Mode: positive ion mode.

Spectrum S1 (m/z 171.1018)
55.0553,58% "C4H7+"; 69.0709,23% "C5H9+"; 81.0708,15% "C6H9+"; 83.0864,63% "C6H11+"; 93.0707,36% "C7H9+"
97.1019,95% "C7H13+"; 107.0862,33% "C8H11+"; 111.0811,100% "C7H11O+"; 125.0967,46% "C8H13O+"; 153.0916,15% "C9H13O2+"
Assignment: Composition C9H15O3+; not identified further. Elutes at 774 s.

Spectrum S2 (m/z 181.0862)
91.0550,44% "C7H7+"; 93.0706,33% "C7H9+"; 107.0862,36% "C8H11+"; 117.0705,22% "C9H9+"; 121.1018,100%
123.0810,22% "C8H11O+"; 135.0810,48% "C9H11O+"; 135.1173,24%; 137.0602,62% "C8H9O2+"; 163.1123,35%
Assignment: Composition C10H13O3+; not identified further. Elutes at 774 s.

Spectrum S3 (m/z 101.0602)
55.0553,83% "C4H7+"; 59.0502,26% "C3H7O+"; 83.0500,100% "C5H7O+"; 101.0604,28% "C5H9O2+ precursor"
Assignment: Composition C5H9O2+; not identified further. Likely class: Lactones. Possibly formed in the source. Elutes at 775 s.

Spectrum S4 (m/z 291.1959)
81.0707,100% "C6H9+"; 95.0862,61% "C7H11+"; 107.0862,52% "C8H11+"; 109.0654,88% "C7H9O+"; 119.0861,52% "C9H11+"
131.0860,54% "C10H11+"; 135.0809,69% "C9H11O+"; 145.1017,55% "C11H13+"; 273.1858,70% "C18H25O2+"; 291.1966,94% "C18H27O3+ precursor"
Assignment: Formula only (level 4): ion C18H27O3+; adduct uncertain. Elutes at 775 s.

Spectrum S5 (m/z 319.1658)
124.0762,4% "C7H10NO+"; 126.0919,5% "C7H12NO+"; 148.0761,99% "C9H10NO+"; 166.0867,100% "C9H12NO2+"; 176.0711,3%
194.0819,64% "C10H12NO3+"; 231.1500,5% "C14H19N2O+"; 259.1451,5% "C15H19N2O2+"; 273.1606,22% "C16H21N2O2+"; 301.1552,4% "C17H21N2O3+"
Assignment: Ion C17H23N2O4+, likely [M+H]+ of C17H22N2O4; structure open. Elutes at 775 s.

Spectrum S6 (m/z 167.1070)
93.0707,43% "C7H9+"; 107.0863,87% "C8H11+"; 109.0656,41% "C7H9O+"; 121.0655,100% "C8H9O+"; 121.1019,69% "C9H13+"
123.0812,33% "C8H11O+"; 125.0604,35% "C7H9O2+"; 149.0602,28%; 149.0967,43% "C10H13O+"; 167.1071,60% "C10H15O2+ precursor"
Assignment: Composition C10H15O2+; not identified further. Elutes at 776 s.

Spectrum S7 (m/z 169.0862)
67.0552,30% "C5H7+"; 81.0707,95% "C6H9+"; 93.0707,31% "C7H9+"; 95.0863,37% "C7H11+"; 107.0862,92% "C8H11+"
109.0655,100% "C7H9O+"; 109.1019,35%; 123.0811,74% "C8H11O+"; 123.1174,51%; 169.0871,37% "C9H13O3+ precursor"
Assignment: Composition C9H13O3+; not identified further. Elutes at 776 s.

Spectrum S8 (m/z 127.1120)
57.0345,13% "C3H5O+"; 67.0552,24% "C5H7+"; 69.0708,21% "C5H9+"; 71.0501,12% "C4H7O+"; 79.0551,19% "C6H7+"
81.0707,100% "C6H9+"; 85.0656,14% "C5H9O+"; 109.0655,74%; 109.1018,57% "C8H13+"; 127.1122,10% "C8H15O+ precursor"
Assignment: Ion C8H15O+, likely [M+H]+ of C8H14O; structure open. Elutes at 776 s.

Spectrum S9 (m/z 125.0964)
54.0349,28%; 55.0553,42% "C4H7+"; 69.0345,29% "C4H5O+"; 69.0708,46% "C5H9+"; 79.0551,47% "C6H7+"
81.0708,33% "C6H9+"; 83.0500,29% "C5H7O+"; 97.0656,39% "C6H9O+"; 107.0862,32% "C8H11+"; 125.0967,100% "C8H13O+ precursor"
Assignment: Composition C8H13O+; not identified further. Elutes at 776 s.

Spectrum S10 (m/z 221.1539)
93.0707,49% "C7H9+"; 107.0862,59% "C8H11+"; 121.0654,45% "C8H9O+"; 123.0810,100% "C8H11O+"; 151.0759,41% "C9H11O2+"
167.0709,48%; 175.1124,72% "C12H15O+"; 175.1487,46% "C13H19+"; 193.1596,58% "C13H21O+"; 221.1542,70% "C14H21O2+ precursor"
Assignment: Composition C14H21O2+; not identified further. Elutes at 777 s.

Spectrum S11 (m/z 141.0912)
57.0346,12% "C3H5O+"; 67.0552,28% "C5H7+"; 81.0708,46% "C6H9+"; 83.0864,15% "C6H11+"; 95.0499,13% "C6H7O+"
95.0863,100% "C7H11+"; 99.0812,26% "C6H11O+"; 123.0811,46% "C8H11O+"; 123.1174,21%; 141.0916,26% "C8H13O2+ precursor"
Assignment: Composition C8H13O2+; not identified further. Elutes at 777 s.

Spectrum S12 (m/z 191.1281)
57.0345,7% "C3H5O+"; 71.0864,94% "C5H11+"; 75.0450,2%; 89.0605,2%; 99.0811,100% "C6H11O+"
117.0916,19% "C6H13O2+"; 173.1179,42% "C9H17O3+"
Assignment: Ion C9H19O4+, likely [M+H]+ of C9H18O4; structure open. Elutes at 778 s.
Structure candidates for C9H18O4 [M+H]+, most likely first: [(2R)-2,3-dihydroxypropyl] hexanoate, CCCCCC(=O)OCC(O)CO 0.49; other 0.51

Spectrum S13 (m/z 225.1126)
109.1018,18% "C8H13+"; 119.0861,16%; 123.0810,33% "C8H11O+"; 133.1017,15% "C10H13+"; 137.0966,61% "C9H13O+"
147.0809,23% "C10H11O+"; 161.0966,100% "C11H13O+"; 165.0916,67% "C10H13O2+"; 167.0708,19%; 179.1071,21% "C11H15O2+"
Assignment: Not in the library, but it fragments like Hydroxyphenyllactic acid (O=C(O)C(O)Cc1ccc(O)cc1) offset by +42.0470 = +C3H6. So [M+H]+ of C12H16O4. Treat the relationship as a lead only. Elutes at 778 s.

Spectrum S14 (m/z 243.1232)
109.1019,29% "C8H13+"; 119.0861,77% "C9H11+"; 133.1017,49% "C10H13+"; 137.0966,64% "C9H13O+"; 147.0809,23% "C10H11O+"
151.0759,24% "C9H11O2+"; 161.0966,94% "C11H13O+"; 165.0916,100% "C10H13O2+"; 179.1074,65% "C11H15O2+"; 197.1177,27% "C11H17O3+"
Assignment: Ion C12H19O5+, likely [M+H]+ of C12H18O5; structure open. Elutes at 778 s.

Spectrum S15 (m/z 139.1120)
55.0553,16% "C4H7+"; 67.0552,15% "C5H7+"; 69.0708,54% "C5H9+"; 79.0551,18% "C6H7+"; 81.0707,41% "C6H9+"
93.0706,54% "C7H9+"; 95.0862,47% "C7H11+"; 97.0655,22% "C6H9O+"; 121.1017,50% "C9H13+"; 139.1122,100% "C9H15O+ precursor"
Assignment: Composition C9H15O+; not identified further. Elutes at 778 s.

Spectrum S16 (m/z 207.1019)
105.0706,10% "C8H9+"; 107.0498,16% "C7H7O+"; 109.1018,9% "C8H13+"; 119.0861,11% "C9H11+"; 133.1017,17% "C10H13+"
137.0966,21% "C9H13O+"; 143.0861,20% "C11H11+"; 147.0810,26% "C10H11O+"; 161.0966,100% "C11H13O+"; 165.0916,14% "C10H13O2+"
Assignment: Composition C12H15O3+; not identified further. Elutes at 779 s.

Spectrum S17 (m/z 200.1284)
57.0709,4% "C4H9+"; 69.0708,6% "C5H9+"; 71.0501,37% "C4H7O+"; 84.0816,23% "C5H10N+"; 89.0606,5% "C4H9O2+"
112.0764,6% "C6H10NO+"; 154.1231,100% "C9H16NO+"; 158.0818,4% "C7H12NO3+"; 182.1181,7% "C10H16NO2+"; 200.1290,32% "C10H18NO3+ precursor"
Assignment: Composition C10H18NO3+; not identified further. Elutes at 779 s.
Structure candidates for C10H17NO3 [M+H]+, most likely first: CC(C)CC1=NC(C)(C(C)O)OC1=O 0.16; other 0.84

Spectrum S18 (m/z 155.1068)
67.0552,32% "C5H7+"; 69.0708,18% "C5H9+"; 81.0707,24% "C6H9+"; 95.0863,29% "C7H11+"; 97.0655,7% "C6H9O+"
109.0656,9% "C7H9O+"; 109.1018,100% "C8H13+"; 127.1123,10% "C8H15O+"; 137.0966,8% "C9H13O+"; 155.1071,9% "C9H15O2+ precursor"
Assignment: Ion C9H15O2+, likely [M+H]+ of C9H14O2; structure open. Elutes at 780 s.
Structure candidates for C9H14O2 [M+H]+, most likely first: 5-pent-1-enyloxolan-2-one, CCCC=CC1CCC(=O)O1 0.21; other 0.79

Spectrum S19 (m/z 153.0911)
93.0343,32% "C6H5O+"; 93.0706,84% "C7H9+"; 95.0499,69% "C6H7O+"; 107.0498,36% "C7H7O+"; 107.0862,71% "C8H11+"
111.0447,60% "C6H7O2+"; 111.0811,80% "C7H11O+"; 125.0603,48% "C7H9O2+"; 135.0809,66% "C9H11O+"; 153.0915,100% "C9H13O2+ precursor"
Assignment: Composition C9H13O2+; not identified further. Elutes at 780 s.

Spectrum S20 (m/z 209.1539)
97.0655,66% "C6H9O+"; 107.0862,45% "C8H11+"; 109.0655,97% "C7H9O+"; 121.1017,52% "C9H13+"; 133.1017,55% "C10H13+"
135.0810,43% "C9H11O+"; 153.0915,56% "C9H13O2+"; 163.1125,46% "C11H15O+"; 191.1438,57% "C13H19O+"; 209.1542,100% "C13H21O2+ precursor"
Assignment: Composition C13H21O2+; not identified further. Elutes at 780 s.

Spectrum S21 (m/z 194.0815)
94.0659,50% "C6H8N+"; 130.0658,14% "C9H8N+"; 133.1018,22%; 135.1175,12%; 145.0291,19% "C9H5O2+"
148.0762,100% "C9H10NO+"; 150.0919,17% "C9H12NO+"; 175.1489,11%; 176.0713,28% "C10H10NO2+"; 177.0554,37% "C10H9O3+"
Assignment: Ion C10H12NO3+, likely [M+H]+ of C10H11NO3; structure open. Elutes at 782 s.
Structure candidates for C10H11NO3 [M+H]+, most likely first: 4-Anilino-4-oxobutanoic acid, O=C(O)CCC(=O)Nc1ccccc1 0.40; 4-(4-aminophenyl)-4-oxobutanoic acid, Nc1ccc(C(=O)CCC(=O)O)cc1 0.04; other 0.56

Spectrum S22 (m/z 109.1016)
55.0553,6% "C4H7+"; 67.0552,100% "C5H7+"; 69.0709,4% "C5H9+"; 79.0551,14% "C6H7+"; 81.0343,40%
81.0707,42% "C6H9+"; 82.0739,4%; 87.0048,10%; 107.0863,5%; 109.1018,97% "C8H13+ precursor"
Assignment: Composition C8H13+; not identified further. Elutes at 782 s.

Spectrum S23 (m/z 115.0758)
55.0553,20% "C4H7+"; 57.0345,5% "C3H5O+"; 59.0502,8% "C3H7O+"; 69.0344,4% "C4H5O+"; 69.0708,100% "C5H9+"
70.0661,6%; 73.0657,18% "C4H9O+"; 75.0270,4%; 97.0655,30% "C6H9O+"; 115.0760,13% "C6H11O2+ precursor"
Assignment: Ion C6H11O2+, likely [M+H]+ of C6H10O2; structure open. Likely class: Lactones. Elutes at 782 s.

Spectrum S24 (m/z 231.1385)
79.0551,36% "C6H7+"; 107.0863,75% "C8H11+"; 109.1019,66% "C8H13+"; 117.0705,48% "C9H9+"; 149.0603,61% "C9H9O2+"
159.1174,37% "C12H15+"; 185.0719,56%; 185.1332,54% "C14H17+"; 213.1284,39% "C15H17O+"; 231.1387,100% "C15H19O2+ precursor"
Assignment: Composition C15H19O2+; not identified further. Elutes at 783 s.

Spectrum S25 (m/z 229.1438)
85.0656,29% "C5H9O+"; 107.0862,58% "C8H11+"; 109.0655,62% "C7H9O+"; 123.1174,77% "C9H15+"; 133.1017,23% "C10H13+"
135.0809,100% "C9H11O+"; 147.1174,45% "C11H15+"; 165.1281,39% "C11H17O+"; 175.1125,47% "C12H15O+"; 193.1231,55% "C12H17O2+"
Assignment: Ion C12H21O4+, likely [M+H]+ of C12H20O4; structure open. Elutes at 784 s.

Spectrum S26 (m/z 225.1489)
99.0448,67% "C5H7O2+"; 107.0862,64% "C8H11+"; 109.0655,57% "C7H9O+"; 123.0810,65% "C8H11O+"; 137.0966,73% "C9H13O+"
161.0966,100% "C11H13O+"; 165.0916,78% "C10H13O2+"; 183.1387,47% "C11H19O2+"; 207.0660,46%; 207.1387,64% "C13H19O2+"
Assignment: Composition C13H21O3+; not identified further. Elutes at 785 s.

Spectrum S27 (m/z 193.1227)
95.0863,17% "C7H11+"; 105.0706,15% "C8H9+"; 119.0862,35% "C9H11+"; 133.1018,100% "C10H13+"; 135.0811,17% "C9H11O+"
135.1174,40% "C10H15+"; 147.1174,16% "C11H15+"; 161.0602,12%; 175.1127,16% "C12H15O+"; 175.1488,65%
Assignment: Composition C12H17O2+; not identified further. May be an in-source fragment of S25. Elutes at 785 s.

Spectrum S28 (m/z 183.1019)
95.0863,46% "C7H11+"; 107.0862,17% "C8H11+"; 109.1018,16% "C8H13+"; 119.0861,21% "C9H11+"; 121.1017,16% "C9H13+"
123.0810,100% "C8H11O+"; 123.1173,34%; 137.0965,21% "C9H13O+"; 147.0810,18% "C10H11O+"; 165.0916,35% "C10H13O2+"
Assignment: Ion C10H15O3+, likely [M+H]+ of C10H14O3; structure open. Elutes at 786 s.

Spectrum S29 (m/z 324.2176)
86.0972,100% "C5H12N+"; 91.0550,23% "C7H7+"; 105.0705,28% "C8H9+"; 120.0814,37%; 131.0861,29% "C10H11+"
132.1024,60% "C6H14NO2+"; 133.1017,92% "C10H13+"; 147.1173,46% "C11H15+"; 151.1122,29% "C10H15O+"; 175.1123,32% "C12H15O+"
Assignment: C18H29NO4, [M+H]+: JA-L-Ile or an isomer (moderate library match). CCC=CCC1C(=O)CCC1CC(=O)NC(C(=O)O)C(C)CC. Class: Carboxylic acids and derivatives. Elutes at 787 s.

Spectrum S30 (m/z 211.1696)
81.0707,28% "C6H9+"; 95.0862,32% "C7H11+"; 107.0862,32% "C8H11+"; 119.0860,58%; 123.1174,32% "C9H15+"
133.1016,95% "C10H13+"; 147.1172,97% "C11H15+"; 165.1279,54% "C11H17O+"; 175.1486,100% "C13H19+"; 193.1230,37%
Assignment: Ion C13H23O2+, likely [M+H]+ of C13H22O2; structure open. Elutes at 788 s.

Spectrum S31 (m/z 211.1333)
95.0862,28% "C7H11+"; 105.0705,27% "C8H9+"; 107.0861,28% "C8H11+"; 119.0860,40% "C9H11+"; 123.1173,31% "C9H15+"
133.1016,63% "C10H13+"; 147.1172,100% "C11H15+"; 165.1278,57% "C11H17O+"; 175.1486,65%; 193.1230,37% "C12H17O2+"
Assignment: Composition C12H19O3+; not identified further. Elutes at 789 s.

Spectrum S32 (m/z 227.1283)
99.0448,31% "C5H7O2+"; 107.0862,40% "C8H11+"; 121.1018,79% "C9H13+"; 123.0810,54% "C8H11O+"; 149.0966,46% "C10H13O+"
163.1122,41% "C11H15O+"; 167.0708,35% "C9H11O3+"; 167.1072,63% "C10H15O2+"; 169.0865,100% "C9H13O3+"; 191.1074,29% "C12H15O2+"
Assignment: Ion C12H19O4+, likely [M+H]+ of C12H18O4; structure open. Elutes at 789 s.

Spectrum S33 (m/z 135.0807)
73.0657,53%; 79.0551,32% "C6H7+"; 91.0551,20% "C7H7+"; 93.0707,18% "C7H9+"; 95.0499,36% "C6H7O+"
105.0455,14%; 107.0498,100% "C7H7O+"; 107.0862,57% "C8H11+"; 117.0705,14% "C9H9+"; 135.0810,85% "C9H11O+ precursor"
Assignment: Composition C9H11O+; not identified further. Elutes at 790 s.

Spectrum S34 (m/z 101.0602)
55.0552,83% "C4H7+"; 59.0502,25% "C3H7O+"; 83.0500,100% "C5H7O+"; 101.0604,30% "C5H9O2+ precursor"
Assignment: Composition C5H9O2+; not identified further. Likely class: Lactones. Possibly formed in the source. Elutes at 791 s.

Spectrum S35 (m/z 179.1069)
59.0501,21% "C3H7O+"; 95.0863,15% "C7H11+"; 105.0705,18% "C8H9+"; 119.0861,40% "C9H11+"; 133.1017,29% "C10H13+"
137.0603,16% "C8H9O2+"; 137.0965,80% "C9H13O+"; 161.0604,13%; 161.0966,36% "C11H13O+"; 179.1071,100% "C11H15O2+ precursor"
Assignment: Composition C11H15O2+; not identified further. Likely class: Organooxygen compounds. Elutes at 791 s.

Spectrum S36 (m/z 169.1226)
81.0707,68% "C6H9+"; 93.0706,18% "C7H9+"; 95.0863,65% "C7H11+"; 107.0862,45% "C8H11+"; 109.0654,100% "C7H9O+"
109.1018,26% "C8H13+"; 111.0447,19% "C6H7O2+"; 123.0810,33% "C8H11O+"; 123.1173,66% "C9H15+"; 151.1123,21% "C10H15O+"
Assignment: Composition C10H17O2+; not identified further. Elutes at 792 s.

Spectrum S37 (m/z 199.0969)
69.0708,13% "C5H9+"; 79.0550,7% "C6H7+"; 81.0707,7% "C6H9+"; 97.0655,10% "C6H9O+"; 107.0862,50% "C8H11+"
121.1018,7% "C9H13+"; 125.0967,6% "C8H13O+"; 135.0809,100% "C9H11O+"; 140.0473,8%; 163.0759,23% "C10H11O2+"
Assignment: Ion C10H15O4+, likely [M+H]+ of C10H14O4; structure open. Elutes at 792 s.

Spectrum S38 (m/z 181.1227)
79.0551,15% "C6H7+"; 93.0707,22% "C7H9+"; 107.0862,46% "C8H11+"; 121.1018,100% "C9H13+"; 123.0810,21% "C8H11O+"
135.0810,72% "C9H11O+"; 135.1172,17% "C10H15+"; 163.0758,13%; 163.1123,30% "C11H15O+"; 181.1227,30% "C11H17O2+ precursor"
Assignment: Composition C11H17O2+; not identified further. Possibly formed in the source. Elutes at 794 s.

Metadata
Species: Mus musculus
Instrument: Q-Exactive
Study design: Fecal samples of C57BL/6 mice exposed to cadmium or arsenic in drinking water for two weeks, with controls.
This injection: time: 2 weeks exposure; medium: drinking water; strain: C57BL/6; material: feces; method: nanoLC Q-Exactive positive DDA
Data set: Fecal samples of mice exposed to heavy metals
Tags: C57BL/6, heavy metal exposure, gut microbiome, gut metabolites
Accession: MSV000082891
